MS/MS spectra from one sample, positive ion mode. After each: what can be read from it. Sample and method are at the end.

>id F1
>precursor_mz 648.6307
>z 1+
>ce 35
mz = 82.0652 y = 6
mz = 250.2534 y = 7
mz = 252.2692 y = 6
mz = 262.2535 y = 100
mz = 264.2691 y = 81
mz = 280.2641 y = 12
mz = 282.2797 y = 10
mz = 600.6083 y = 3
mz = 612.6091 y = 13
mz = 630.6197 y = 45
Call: Fragments are those of a ceramide. Mass fits Cer 42:2;O2, C42H81NO3, as [M+H]+. Sum composition; the individual chains are not resolved. tR 10.0 min.

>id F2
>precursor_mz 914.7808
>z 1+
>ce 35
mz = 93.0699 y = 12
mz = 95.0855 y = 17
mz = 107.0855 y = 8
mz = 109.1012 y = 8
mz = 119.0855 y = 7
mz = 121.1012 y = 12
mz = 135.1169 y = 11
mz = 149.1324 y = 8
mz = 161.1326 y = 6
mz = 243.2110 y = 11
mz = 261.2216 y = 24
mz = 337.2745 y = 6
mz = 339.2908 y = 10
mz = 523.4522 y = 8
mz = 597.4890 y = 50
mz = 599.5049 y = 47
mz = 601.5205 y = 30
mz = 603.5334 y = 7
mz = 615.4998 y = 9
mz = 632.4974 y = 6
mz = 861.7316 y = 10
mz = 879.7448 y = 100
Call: Ion C57H104NO7+, likely [M+NH4]+ of C57H100O7; structure open. Likely class: Glycerolipids. Estimated probability 0.95. tR 10.0 min.

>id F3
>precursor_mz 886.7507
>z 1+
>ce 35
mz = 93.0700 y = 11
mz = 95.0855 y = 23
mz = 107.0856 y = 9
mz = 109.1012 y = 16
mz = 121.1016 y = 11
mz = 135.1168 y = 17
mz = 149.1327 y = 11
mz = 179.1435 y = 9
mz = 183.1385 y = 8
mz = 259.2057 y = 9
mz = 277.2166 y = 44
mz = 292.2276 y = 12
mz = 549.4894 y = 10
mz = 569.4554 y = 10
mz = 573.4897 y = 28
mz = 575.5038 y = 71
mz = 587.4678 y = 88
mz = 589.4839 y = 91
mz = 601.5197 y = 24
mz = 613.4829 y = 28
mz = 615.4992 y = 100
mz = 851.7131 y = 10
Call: Best ion formula, uncertain: C55H100NO7+. tR 10.1 min.

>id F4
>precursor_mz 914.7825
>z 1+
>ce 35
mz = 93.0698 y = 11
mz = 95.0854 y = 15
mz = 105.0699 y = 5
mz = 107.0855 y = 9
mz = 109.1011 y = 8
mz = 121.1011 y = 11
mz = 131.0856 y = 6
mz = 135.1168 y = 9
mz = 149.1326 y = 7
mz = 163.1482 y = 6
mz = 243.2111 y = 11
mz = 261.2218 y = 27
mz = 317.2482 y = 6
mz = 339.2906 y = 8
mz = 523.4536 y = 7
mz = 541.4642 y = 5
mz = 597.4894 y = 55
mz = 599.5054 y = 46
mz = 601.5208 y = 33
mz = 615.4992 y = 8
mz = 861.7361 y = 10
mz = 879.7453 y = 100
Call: Ion C57H104NO7+, likely [M+NH4]+ of C57H100O7; structure open. Likely class: Glycerolipids. Estimated probability 0.96. tR 10.1 min.

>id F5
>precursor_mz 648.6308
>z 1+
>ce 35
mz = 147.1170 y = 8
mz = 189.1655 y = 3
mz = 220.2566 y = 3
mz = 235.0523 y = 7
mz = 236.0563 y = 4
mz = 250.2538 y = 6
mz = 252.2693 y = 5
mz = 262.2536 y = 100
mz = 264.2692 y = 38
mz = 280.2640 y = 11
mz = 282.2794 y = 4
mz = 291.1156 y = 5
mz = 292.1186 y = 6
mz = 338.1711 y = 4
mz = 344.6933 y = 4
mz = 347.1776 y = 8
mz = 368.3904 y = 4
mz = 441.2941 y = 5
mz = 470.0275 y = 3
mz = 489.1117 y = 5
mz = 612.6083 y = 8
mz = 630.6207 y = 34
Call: Fragments: 630.6207 C42H80NO2+, 280.2640 C18H34NO+, 264.2692 C18H34N+, 262.2536 C18H32N+. ceramide; Cer 42:2;O2; C42H81NO3; [M+H]+. Sum composition; the individual chains are not resolved. tR 10.1 min.

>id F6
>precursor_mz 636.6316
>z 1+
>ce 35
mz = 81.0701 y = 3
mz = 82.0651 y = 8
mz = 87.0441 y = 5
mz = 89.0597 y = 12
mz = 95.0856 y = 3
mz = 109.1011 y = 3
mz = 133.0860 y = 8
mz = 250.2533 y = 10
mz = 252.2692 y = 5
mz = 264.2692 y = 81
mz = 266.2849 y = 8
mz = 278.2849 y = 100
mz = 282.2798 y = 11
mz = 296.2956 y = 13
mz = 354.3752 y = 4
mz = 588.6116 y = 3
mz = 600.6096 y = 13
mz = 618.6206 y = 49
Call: [M+H]+ of Cer 41:1;O2, C41H81NO3 (rule-based lipid annotation). Sum composition; the individual chains are not resolved. tR 10.1 min.

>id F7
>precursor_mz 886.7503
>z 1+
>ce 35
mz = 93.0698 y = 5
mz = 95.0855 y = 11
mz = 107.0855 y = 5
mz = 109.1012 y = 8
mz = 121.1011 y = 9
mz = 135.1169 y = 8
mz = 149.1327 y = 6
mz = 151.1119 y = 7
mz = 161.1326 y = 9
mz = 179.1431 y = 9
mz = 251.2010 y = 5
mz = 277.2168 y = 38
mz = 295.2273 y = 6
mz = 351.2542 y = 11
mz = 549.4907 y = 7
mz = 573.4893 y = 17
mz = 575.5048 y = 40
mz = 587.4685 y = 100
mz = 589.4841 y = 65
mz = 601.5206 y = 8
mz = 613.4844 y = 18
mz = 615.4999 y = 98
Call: Best ion formula, uncertain: C55H100NO7+. tR 10.1 min.

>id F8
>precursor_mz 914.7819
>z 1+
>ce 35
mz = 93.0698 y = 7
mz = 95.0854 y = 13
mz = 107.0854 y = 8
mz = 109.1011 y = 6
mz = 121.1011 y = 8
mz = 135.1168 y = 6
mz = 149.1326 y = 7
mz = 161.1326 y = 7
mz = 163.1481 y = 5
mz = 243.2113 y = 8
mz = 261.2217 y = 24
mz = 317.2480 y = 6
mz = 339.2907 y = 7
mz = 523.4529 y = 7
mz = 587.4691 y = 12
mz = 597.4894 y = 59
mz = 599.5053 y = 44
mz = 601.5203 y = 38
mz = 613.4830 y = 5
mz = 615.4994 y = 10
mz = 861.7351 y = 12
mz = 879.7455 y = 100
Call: Ion C57H104NO7+, likely [M+NH4]+ of C57H100O7; structure open. Likely class: Glycerolipids. Estimated probability 0.96. tR 10.2 min.

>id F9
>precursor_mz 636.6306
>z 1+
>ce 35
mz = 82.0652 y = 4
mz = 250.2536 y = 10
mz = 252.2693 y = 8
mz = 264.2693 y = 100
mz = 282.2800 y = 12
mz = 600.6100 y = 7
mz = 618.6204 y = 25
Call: Assigned ions: 618.6204 C41H80NO2+, 282.2800 C18H36NO+, 264.2693 C18H34N+, 250.2536 C17H32N+. Fragments are those of a ceramide. Mass fits Cer 18:1;O2/23:0, C41H81NO3, as [M+H]+. Double-bond positions are not determined. tR 10.2 min.

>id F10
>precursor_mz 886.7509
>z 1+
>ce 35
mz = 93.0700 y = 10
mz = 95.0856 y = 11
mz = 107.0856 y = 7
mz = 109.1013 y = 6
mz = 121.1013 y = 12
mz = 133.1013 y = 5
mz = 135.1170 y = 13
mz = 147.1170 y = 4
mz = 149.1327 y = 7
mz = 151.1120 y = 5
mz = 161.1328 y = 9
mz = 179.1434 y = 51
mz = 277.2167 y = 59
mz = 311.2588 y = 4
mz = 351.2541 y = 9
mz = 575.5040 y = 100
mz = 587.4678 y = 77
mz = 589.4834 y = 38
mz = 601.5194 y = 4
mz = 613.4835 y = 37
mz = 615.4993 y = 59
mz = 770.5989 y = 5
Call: Best ion formula, uncertain: C55H100NO7+. tR 10.2 min.

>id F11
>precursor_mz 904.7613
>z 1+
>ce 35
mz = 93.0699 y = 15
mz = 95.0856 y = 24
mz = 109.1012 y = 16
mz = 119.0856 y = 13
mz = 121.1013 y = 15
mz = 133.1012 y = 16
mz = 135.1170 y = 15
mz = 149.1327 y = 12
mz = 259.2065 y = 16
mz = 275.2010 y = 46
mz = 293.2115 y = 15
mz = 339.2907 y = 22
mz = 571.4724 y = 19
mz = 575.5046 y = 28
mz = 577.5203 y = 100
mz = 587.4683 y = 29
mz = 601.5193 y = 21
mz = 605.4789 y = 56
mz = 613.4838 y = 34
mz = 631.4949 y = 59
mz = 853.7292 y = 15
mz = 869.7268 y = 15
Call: Best ion formula, uncertain: C55H102NO8+. tR 10.3 min.

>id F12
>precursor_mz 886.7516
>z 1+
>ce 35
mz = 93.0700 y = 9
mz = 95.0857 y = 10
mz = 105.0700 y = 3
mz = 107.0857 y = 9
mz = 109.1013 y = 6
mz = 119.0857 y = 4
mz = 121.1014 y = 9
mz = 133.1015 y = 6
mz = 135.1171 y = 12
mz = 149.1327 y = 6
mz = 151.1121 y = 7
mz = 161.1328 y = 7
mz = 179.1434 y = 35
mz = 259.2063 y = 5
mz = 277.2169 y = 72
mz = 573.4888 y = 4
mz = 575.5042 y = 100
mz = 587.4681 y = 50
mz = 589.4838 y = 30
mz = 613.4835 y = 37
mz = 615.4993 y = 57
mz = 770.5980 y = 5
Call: Best ion formula, uncertain: C55H100NO7+. tR 10.3 min.

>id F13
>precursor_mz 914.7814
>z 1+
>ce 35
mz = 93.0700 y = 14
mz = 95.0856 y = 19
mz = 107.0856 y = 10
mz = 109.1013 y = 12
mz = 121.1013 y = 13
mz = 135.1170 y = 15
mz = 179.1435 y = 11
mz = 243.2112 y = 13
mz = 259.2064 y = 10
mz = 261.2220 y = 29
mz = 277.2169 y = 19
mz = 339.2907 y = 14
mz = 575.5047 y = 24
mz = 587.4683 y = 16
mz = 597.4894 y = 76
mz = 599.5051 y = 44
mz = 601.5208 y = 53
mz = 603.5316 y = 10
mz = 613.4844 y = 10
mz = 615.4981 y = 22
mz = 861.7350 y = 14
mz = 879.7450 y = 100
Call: Assigned ions: 879.7450 C57H99O6+, 601.5208 C39H69O4+, 599.5051 C39H67O4+, 597.4894 C39H65O4+. Ion C57H104NO7+, likely [M+NH4]+ of C57H100O7; structure open. Likely class: Glycerolipids. Estimated probability 0.96. tR 10.3 min.

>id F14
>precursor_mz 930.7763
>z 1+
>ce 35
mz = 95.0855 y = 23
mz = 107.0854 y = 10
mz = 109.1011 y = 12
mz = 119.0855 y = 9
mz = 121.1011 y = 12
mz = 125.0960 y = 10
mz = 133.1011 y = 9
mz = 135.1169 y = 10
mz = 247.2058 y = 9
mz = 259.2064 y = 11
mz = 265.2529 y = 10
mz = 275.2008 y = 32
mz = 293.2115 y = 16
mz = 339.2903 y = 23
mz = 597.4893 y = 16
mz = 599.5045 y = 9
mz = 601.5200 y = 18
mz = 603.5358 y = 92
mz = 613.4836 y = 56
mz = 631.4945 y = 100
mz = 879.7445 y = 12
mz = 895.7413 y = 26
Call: Fragments: 631.4945 C39H67O6+, 613.4836 C39H65O5+, 603.5358 C39H71O4+, 275.2008 C18H27O2+. Best ion formula, uncertain: C57H104NO8+. tR 10.3 min.

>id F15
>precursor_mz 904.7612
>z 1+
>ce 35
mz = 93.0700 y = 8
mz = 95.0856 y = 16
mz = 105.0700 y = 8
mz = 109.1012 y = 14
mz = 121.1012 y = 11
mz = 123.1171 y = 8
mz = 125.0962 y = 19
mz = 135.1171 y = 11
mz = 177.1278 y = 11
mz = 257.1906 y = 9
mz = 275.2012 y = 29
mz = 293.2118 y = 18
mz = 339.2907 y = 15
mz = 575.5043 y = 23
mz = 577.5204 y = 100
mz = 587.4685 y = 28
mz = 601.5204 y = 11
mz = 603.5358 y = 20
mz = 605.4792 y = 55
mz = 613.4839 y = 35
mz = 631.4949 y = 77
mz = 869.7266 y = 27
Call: Best ion formula, uncertain: C55H102NO8+. tR 10.3 min.

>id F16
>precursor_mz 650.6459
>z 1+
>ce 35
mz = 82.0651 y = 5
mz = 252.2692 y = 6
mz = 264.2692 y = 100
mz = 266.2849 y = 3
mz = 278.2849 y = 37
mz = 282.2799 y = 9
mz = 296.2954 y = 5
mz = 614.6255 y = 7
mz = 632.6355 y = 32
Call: [M+H]+ of Cer 42:1;O2, C42H83NO3 (rule-based lipid annotation). Sum composition; the individual chains are not resolved. tR 10.4 min.

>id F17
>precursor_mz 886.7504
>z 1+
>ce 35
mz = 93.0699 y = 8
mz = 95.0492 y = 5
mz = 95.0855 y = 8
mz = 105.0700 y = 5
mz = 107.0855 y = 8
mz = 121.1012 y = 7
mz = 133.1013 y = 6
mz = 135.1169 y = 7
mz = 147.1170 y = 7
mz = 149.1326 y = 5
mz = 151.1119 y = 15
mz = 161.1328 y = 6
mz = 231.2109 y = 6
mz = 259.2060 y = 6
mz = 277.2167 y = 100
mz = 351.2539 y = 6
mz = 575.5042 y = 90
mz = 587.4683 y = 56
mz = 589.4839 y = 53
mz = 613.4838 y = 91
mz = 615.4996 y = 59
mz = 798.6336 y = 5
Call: Best ion formula, uncertain: C55H100NO7+. tR 10.4 min.

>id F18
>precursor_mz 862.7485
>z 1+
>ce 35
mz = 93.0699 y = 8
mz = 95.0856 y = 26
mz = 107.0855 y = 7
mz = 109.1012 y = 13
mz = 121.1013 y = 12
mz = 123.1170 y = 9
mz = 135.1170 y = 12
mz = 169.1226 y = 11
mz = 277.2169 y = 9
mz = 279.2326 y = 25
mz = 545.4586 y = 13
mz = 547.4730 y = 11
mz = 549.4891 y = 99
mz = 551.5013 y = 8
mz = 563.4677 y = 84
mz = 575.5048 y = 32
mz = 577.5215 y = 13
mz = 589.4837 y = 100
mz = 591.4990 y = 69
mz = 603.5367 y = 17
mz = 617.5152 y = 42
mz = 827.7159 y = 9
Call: Best ion formula, uncertain: C53H100NO7+. tR 10.4 min.

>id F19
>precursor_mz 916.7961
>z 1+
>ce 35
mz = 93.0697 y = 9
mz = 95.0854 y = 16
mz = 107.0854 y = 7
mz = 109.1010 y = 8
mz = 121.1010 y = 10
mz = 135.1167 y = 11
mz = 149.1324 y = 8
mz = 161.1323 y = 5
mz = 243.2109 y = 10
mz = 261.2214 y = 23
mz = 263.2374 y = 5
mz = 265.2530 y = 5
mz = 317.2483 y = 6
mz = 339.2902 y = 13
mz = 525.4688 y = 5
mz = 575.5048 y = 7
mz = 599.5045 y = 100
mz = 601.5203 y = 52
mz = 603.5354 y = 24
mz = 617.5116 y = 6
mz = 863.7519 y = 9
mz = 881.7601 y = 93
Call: Assigned ions: 881.7601 C57H101O6+, 601.5203 C39H69O4+, 599.5045 C39H67O4+. Tentative: TG 54:4;O (C57H102O7, [M+NH4]+). tR 10.4 min.

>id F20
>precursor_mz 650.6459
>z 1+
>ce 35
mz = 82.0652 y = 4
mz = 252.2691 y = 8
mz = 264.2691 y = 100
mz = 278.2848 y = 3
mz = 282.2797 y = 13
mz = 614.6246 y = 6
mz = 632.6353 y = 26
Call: Peaks explained: 632.6353 C42H82NO2+, 282.2797 C18H36NO+, 264.2691 C18H34N+. Lipid: Cer 18:1;O2/24:0 (C42H83NO3, [M+H]+). tR 10.4 min.

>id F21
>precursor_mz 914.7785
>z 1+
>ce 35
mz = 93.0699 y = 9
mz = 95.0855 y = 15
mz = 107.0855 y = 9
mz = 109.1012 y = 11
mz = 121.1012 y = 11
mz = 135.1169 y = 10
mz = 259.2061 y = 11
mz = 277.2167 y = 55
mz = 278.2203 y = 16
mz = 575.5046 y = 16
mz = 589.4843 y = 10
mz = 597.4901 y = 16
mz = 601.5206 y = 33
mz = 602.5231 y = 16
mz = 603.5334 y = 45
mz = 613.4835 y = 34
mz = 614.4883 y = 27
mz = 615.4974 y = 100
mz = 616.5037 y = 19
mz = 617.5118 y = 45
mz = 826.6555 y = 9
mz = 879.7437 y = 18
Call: Fragments: 617.5118 C39H69O5+, 615.4974 C39H67O5+, 613.4835 C39H65O5+, 603.5334 C39H71O4+, 601.5206 C39H69O4+, 277.2167 C18H29O2+. Best ion formula, uncertain: C57H104NO7+. tR 10.4 min.

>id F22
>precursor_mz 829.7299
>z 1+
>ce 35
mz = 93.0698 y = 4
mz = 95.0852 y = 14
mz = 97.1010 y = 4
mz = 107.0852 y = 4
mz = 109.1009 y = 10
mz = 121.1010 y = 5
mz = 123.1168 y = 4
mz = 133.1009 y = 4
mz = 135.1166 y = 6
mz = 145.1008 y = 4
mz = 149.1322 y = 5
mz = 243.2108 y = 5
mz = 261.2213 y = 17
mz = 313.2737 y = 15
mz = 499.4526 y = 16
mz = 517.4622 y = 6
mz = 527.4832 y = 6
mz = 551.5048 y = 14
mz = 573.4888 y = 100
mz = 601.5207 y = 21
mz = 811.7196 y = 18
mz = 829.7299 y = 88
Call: Ion C53H97O6+, likely [M+H]+ of C53H96O6; structure open. Likely class: Glycerolipids. Estimated probability 0.95. tR 10.4 min.

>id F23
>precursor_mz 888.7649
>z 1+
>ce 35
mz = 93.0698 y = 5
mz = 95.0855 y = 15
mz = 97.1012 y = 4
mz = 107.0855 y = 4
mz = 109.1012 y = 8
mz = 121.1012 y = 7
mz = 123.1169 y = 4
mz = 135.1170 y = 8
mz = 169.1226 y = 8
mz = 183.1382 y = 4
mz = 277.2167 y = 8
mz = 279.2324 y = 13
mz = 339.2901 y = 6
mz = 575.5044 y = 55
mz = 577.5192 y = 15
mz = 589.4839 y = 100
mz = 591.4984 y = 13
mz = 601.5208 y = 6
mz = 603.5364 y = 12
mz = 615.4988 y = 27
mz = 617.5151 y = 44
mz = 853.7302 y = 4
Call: Fragment formulas: 617.5151 C39H69O5+, 615.4988 C39H67O5+, 589.4839 C37H65O5+, 577.5192 C37H69O4+, 575.5044 C37H67O4+, 95.0855 C7H11+. Ion C55H102NO7+, likely [M+NH4]+ of C55H98O7; structure open. Likely class: Glycerolipids. Estimated probability 0.95. tR 10.5 min.

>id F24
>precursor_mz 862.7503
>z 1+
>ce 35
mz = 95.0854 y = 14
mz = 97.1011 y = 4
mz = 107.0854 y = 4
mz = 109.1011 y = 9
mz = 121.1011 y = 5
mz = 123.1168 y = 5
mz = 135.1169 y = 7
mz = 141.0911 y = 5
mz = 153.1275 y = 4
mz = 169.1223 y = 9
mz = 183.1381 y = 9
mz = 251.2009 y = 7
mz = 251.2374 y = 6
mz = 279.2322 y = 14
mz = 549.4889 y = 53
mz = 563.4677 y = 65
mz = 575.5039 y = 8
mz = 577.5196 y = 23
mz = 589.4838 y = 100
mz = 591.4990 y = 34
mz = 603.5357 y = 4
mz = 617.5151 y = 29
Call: Best ion formula, uncertain: C53H100NO7+. tR 10.5 min.

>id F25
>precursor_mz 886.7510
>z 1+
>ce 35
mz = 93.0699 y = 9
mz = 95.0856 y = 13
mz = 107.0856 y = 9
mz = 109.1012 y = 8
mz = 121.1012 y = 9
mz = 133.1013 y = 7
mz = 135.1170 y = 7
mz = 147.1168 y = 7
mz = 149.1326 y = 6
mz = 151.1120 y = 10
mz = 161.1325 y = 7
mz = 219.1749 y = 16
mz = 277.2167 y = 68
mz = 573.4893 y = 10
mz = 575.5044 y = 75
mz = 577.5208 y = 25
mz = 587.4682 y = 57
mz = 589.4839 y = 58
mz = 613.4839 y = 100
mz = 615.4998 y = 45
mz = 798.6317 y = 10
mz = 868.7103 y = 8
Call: Assigned ions: 615.4998 C39H67O5+, 613.4839 C39H65O5+, 589.4839 C37H65O5+, 587.4682 C37H63O5+, 575.5044 C37H67O4+, 277.2167 C18H29O2+. Best ion formula, uncertain: C55H100NO7+. tR 10.5 min.

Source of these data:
Organism: Homo sapiens
Acquired on: Obitrap ID-X Tribrid
Study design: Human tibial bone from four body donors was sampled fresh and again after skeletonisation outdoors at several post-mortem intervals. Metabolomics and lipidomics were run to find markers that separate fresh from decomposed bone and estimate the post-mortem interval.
Method: reversed-phase C18, positive ESI, lipidomics
Time: 2-10 days (fresh, pre-placement)
Material: tibial bone
Clinical group: deceased body donor
Decomposition stage: Fresh
Data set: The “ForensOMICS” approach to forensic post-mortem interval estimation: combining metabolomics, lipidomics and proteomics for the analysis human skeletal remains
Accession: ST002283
